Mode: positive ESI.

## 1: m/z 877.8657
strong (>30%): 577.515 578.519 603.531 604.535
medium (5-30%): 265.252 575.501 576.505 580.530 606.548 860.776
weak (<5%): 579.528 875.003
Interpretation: No confident match or formula. tR 10.5 min.

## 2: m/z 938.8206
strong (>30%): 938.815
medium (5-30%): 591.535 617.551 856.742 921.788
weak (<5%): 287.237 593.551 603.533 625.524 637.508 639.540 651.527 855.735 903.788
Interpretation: Composition C60H108NO6+; not identified further. tR 10.5 min.
Peaks: m/z 287.237 C20H31O+; m/z 591.535 C38H71O4+; m/z 593.551 C38H73O4+; m/z 603.533 C39H71O4+; m/z 617.551 C40H73O4+; m/z 856.742 C54H98NO6+ (C6H10 lost); m/z 921.788 C60H105O6+ (NH3 lost); m/z 938.815 C60H108NO6+ (precursor)

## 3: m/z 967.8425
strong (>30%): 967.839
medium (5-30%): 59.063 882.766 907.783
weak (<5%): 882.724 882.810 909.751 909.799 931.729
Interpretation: Composition C61H111N2O6+; not identified further. This ion alone may not settle the call. tR 10.5 min.
Peaks: m/z 882.766 C60H100NO3+ (CH11NO3 lost); m/z 907.783 C58H103N2O5+ (C3H8O lost); m/z 909.799 C58H105N2O5+ (C3H6O lost); m/z 967.839 C61H111N2O6+ (precursor)

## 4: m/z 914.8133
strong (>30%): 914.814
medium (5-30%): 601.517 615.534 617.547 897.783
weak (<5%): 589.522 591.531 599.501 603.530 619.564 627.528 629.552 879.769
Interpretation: Composition C58H108NO6+; not identified further. Likely class: Glycerolipids. tR 10.6 min.
Peaks: m/z 589.522 C38H69O4+; m/z 591.531 C38H71O4+; m/z 599.501 C39H67O4+; m/z 601.517 C39H69O4+; m/z 603.530 C39H71O4+; m/z 615.534 C40H71O4+; m/z 617.547 C40H73O4+; m/z 619.564 C40H75O4+; m/z 629.552 C41H73O4+; m/z 914.814 C58H108NO6+ (precursor)

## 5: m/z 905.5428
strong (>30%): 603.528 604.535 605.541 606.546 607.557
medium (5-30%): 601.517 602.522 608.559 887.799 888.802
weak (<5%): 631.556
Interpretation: Unassigned. tR 10.7 min.

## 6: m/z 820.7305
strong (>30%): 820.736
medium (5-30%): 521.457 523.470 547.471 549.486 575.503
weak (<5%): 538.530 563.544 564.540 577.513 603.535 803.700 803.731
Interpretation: Likely formula C51H94O6 ([M+NH4]+, ion C51H98NO6+). tR 11.0 min.
Peaks: m/z 521.457 C33H61O4+; m/z 523.470 C33H63O4+; m/z 547.471 C35H63O4+; m/z 549.486 C35H65O4+; m/z 575.503 C37H67O4+; m/z 603.535 C39H71O4+; m/z 820.736 C51H98NO6+ (precursor)

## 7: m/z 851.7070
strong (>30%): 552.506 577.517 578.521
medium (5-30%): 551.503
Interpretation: Best ion formula, uncertain: C53H96NaO6+. tR 11.0 min.

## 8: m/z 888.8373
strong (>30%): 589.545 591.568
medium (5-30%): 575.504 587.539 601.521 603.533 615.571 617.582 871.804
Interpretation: Composition C57H110NO5+; not identified further. tR 11.0 min.
Peaks: m/z 575.504 C37H67O4+; m/z 587.539 C39H71O3+; m/z 589.545 C38H71NO3+•; m/z 591.568 C39H75O3+; m/z 603.533 C39H71O4+; m/z 615.571 C41H75O3+; m/z 617.582 C41H77O3+

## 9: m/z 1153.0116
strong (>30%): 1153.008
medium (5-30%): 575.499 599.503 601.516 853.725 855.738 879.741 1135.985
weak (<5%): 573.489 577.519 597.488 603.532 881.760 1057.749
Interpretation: Likely formula C73H130O8 ([M+NH4]+, ion C73H134NO8+). tR 11.1 min.
Peaks: m/z 853.725 C55H97O6+; m/z 855.738 C55H99O6+; m/z 879.741 C57H99O6+; m/z 881.760 C57H101O6+; m/z 1135.985 C73H131O8+ (NH3 lost); m/z 1153.008 C73H134NO8+ (precursor)

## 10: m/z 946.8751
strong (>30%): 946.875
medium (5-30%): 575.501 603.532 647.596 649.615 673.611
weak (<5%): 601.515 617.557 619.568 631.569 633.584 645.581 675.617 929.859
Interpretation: Lipid: TG 57:2 (C60H112O6, [M+NH4]+). tR 11.2 min.
Peaks: m/z 575.501 C37H67O4+; m/z 603.532 C39H71O4+; m/z 619.568 C40H75O4+; m/z 631.569 C41H75O4+; m/z 633.584 C41H77O4+; m/z 645.581 C42H77O4+; m/z 647.596 C42H79O4+; m/z 649.615 C42H81O4+; m/z 673.611 C44H81O4+; m/z 946.875 C60H116NO6+ (precursor)

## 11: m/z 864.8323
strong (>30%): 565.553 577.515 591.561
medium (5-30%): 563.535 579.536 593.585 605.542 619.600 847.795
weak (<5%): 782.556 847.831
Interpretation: Composition C55H110NO5+; not identified further. tR 11.2 min.
Peaks: m/z 563.535 C37H71O3+; m/z 565.553 C37H73O3+; m/z 579.536 C37H71O4+; m/z 593.585 C39H77O3+; m/z 619.600 C41H79O3+

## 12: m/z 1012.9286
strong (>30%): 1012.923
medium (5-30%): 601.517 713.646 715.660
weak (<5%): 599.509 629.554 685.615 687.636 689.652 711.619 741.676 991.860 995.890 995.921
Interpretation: Composition C65H122NO6+; not identified further. tR 11.4 min.
Peaks: m/z 601.517 C39H69O4+; m/z 685.615 C45H81O4+; m/z 713.646 C47H85O4+; m/z 715.660 C47H87O4+; m/z 741.676 C49H89O4+; m/z 995.921 C65H121NO5+•; m/z 1012.923 C65H122NO6+ (precursor)

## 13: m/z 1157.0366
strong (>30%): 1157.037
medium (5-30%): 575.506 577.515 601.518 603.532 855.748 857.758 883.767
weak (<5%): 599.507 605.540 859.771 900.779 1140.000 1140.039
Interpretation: Composition C73H138NO8+; not identified further. tR 11.4 min.
Peaks: m/z 855.748 C55H99O6+; m/z 857.758 C55H101O6+; m/z 859.771 C55H103O6+; m/z 883.767 C56H101NO6+•; m/z 1140.039 C73H137NO7+•; m/z 1157.037 C73H138NO8+ (precursor)

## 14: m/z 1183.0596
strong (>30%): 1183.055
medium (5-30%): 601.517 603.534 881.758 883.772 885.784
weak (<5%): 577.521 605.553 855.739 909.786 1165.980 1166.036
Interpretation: Likely formula C75H136O8 ([M+NH4]+, ion C75H140NO8+). Likely class: Glycerolipids. tR 11.4 min.
Peaks: m/z 855.739 C55H99O6+; m/z 881.758 C57H101O6+; m/z 883.772 C57H103O6+; m/z 885.784 C57H105O6+; m/z 909.786 C59H105O6+; m/z 1166.036 C75H137O8+ (NH3 lost); m/z 1183.055 C75H140NO8+ (precursor)

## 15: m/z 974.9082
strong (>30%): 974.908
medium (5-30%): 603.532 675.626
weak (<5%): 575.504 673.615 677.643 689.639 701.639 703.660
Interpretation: Lipid: TG 59:2 (C62H116O6, [M+NH4]+). tR 11.5 min.
Peaks: m/z 575.504 C37H67O4+; m/z 603.532 C39H71O4+; m/z 673.615 C44H81O4+; m/z 675.626 C44H83O4+; m/z 677.643 C44H85O4+; m/z 701.639 C46H85O4+; m/z 703.660 C46H87O4+; m/z 974.908 C62H120NO6+ (precursor)

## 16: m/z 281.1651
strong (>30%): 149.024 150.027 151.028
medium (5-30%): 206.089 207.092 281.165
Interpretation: No annotation. tR 11.5 min.

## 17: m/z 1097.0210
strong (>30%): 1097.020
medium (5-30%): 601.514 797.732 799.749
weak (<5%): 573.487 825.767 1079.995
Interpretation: Likely formula C71H130O6 ([M+NH4]+, ion C71H134NO6+). tR 12.4 min.
Peaks: m/z 797.732 C53H97O4+; m/z 799.749 C53H99O4+; m/z 825.767 C55H101O4+; m/z 1079.995 C71H131O6+ (NH3 lost); m/z 1097.020 C71H134NO6+ (precursor)

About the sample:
Organism: Mus musculus
Material: sciatic nerve
Strain: C57BL/6
Treatment: high-fat diet
Time: 16 weeks of age
Title: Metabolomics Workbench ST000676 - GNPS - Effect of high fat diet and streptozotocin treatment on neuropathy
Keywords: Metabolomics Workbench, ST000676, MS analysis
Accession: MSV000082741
